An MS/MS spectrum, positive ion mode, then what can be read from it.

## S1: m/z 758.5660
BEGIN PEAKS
> 184.0735 100 C5H15NO4P+
> 758.5667 25 C42H81NO8P+ precursor
> 185.0774 11
> 664.7618 6
> 737.0750 6
> 468.7971 6
> 185.0388 6
> 234.9704 6
> 342.7374 5
> 381.1681 5
> 335.8347 5
> 352.8373 5
> 244.8968 5
> 422.8030 5
> 582.5043 5 C35H69NO3P+
> 507.0202 5
> 207.0993 4
> 323.0303 4
END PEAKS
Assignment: [M+H]+ of PC 34:2, C42H80NO8P (rule-based lipid annotation). Observed at 498 s.

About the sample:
Mass spectrometer: maXis 4G
Run type: blank
Study: GF vs SPF murine portal peripheral blood
Keywords: blood, mouse, bile acids, portal, peripheral, SPF
